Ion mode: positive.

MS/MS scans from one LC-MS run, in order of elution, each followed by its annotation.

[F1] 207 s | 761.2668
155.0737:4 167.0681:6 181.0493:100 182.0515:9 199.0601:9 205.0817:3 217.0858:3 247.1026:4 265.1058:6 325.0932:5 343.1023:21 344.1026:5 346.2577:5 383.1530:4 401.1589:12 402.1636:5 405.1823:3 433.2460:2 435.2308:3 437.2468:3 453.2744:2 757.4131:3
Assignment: C37H45O17+; most likely C37H44O17 as [M+H]+. No structure assigned. Likely class: Lignan glycosides.
Structure candidates for C37H44O17 [M+H]+, most likely first: COc1cc(C(=O)OCC2OC(Oc3c(OC)cc(C4OCC5C(c6cc(OC)c(O)c(OC)c6)OCC45)cc3OC)C(O)C(O)C2O)cc(OC)c1O (in silico): 0.21 | something else: 0.79
Annotated peaks: 181.0493 = C9H9O4+ | 199.0601 = C9H11O5+ | 265.1058 = C14H17O5+ | 343.1023 = C15H19O9+ | 401.1589 = C22H25O7+

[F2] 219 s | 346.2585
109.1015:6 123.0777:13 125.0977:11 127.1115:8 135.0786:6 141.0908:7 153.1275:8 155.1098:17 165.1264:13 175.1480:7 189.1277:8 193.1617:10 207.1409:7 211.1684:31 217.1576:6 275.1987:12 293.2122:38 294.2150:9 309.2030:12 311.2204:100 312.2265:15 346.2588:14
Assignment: C18H36NO5+; most likely C18H32O5 as [M+NH4]+. No structure assigned.
Annotated peaks: 109.1015 = C8H13+ | 127.1115 = C8H15O+ | 141.0908 = C8H13O2+ | 153.1275 = C10H17O+ (loss of C8H19NO4) | 165.1264 = C11H17O+ (loss of C7H19NO4) | 175.1480 = C13H19+ (loss of C5H17NO5) | 189.1277 = C13H17O+ (loss of C5H19NO4) | 211.1684 = C13H23O2+ (loss of C5H13NO3) | 217.1576 = C15H21O+ (loss of C3H15NO4) | 275.1987 = C18H27O2+ (loss of H9NO3) | 311.2204 = C18H31O4+ (loss of H2O + NH3) | 346.2588 = C18H36NO5+ precursor

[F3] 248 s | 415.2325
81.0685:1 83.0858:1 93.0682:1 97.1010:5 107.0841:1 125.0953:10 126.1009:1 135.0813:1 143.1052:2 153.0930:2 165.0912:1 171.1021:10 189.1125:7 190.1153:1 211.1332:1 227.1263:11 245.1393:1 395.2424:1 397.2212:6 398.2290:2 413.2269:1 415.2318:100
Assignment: Ion formula C21H35O8+; adduct and structure open.
Annotated peaks: 83.0858 = C6H11+ | 97.1010 = C7H13+ | 125.0953 = C8H13O+ | 165.0912 = C10H13O2+ | 189.1125 = C9H17O4+ | 211.1332 = C12H19O3+ | 227.1263 = C12H19O4+ (loss of C9H16O4) | 397.2212 = C21H33O7+ (loss of H2O) | 398.2290 = C21H34O7+• | 415.2318 = C21H35O8+ precursor

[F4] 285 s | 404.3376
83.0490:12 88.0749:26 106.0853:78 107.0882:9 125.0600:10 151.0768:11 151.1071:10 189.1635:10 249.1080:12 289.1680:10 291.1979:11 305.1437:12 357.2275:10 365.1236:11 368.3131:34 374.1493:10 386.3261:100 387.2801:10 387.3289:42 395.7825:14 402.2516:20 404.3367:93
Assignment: Ion formula C22H46NO5+; adduct and structure open.
Annotated peaks: 83.0490 = C5H7O+ | 88.0749 = C4H10NO+ | 106.0853 = C4H12NO2+ | 125.0600 = C7H9O2+ | 189.1635 = C14H21+ | 368.3131 = C22H42NO3+ (loss of 2 H2O) | 386.3261 = C22H44NO4+ (loss of H2O) | 404.3367 = C22H46NO5+ precursor

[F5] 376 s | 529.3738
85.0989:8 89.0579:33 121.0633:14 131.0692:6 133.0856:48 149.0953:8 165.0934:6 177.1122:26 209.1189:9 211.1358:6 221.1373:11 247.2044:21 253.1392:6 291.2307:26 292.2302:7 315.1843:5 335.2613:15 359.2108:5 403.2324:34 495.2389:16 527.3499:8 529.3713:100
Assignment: Ion formula C29H53O8+; adduct and structure open. Another ion of the same compound would help confirm this.
Annotated peaks: 131.0692 = C6H11O3+ | 149.0953 = C10H13O+ | 247.2044 = C17H27O+ | 291.2307 = C19H31O2+ | 403.2324 = C20H35O8+ (loss of C9H18) | 529.3713 = C29H53O8+ precursor
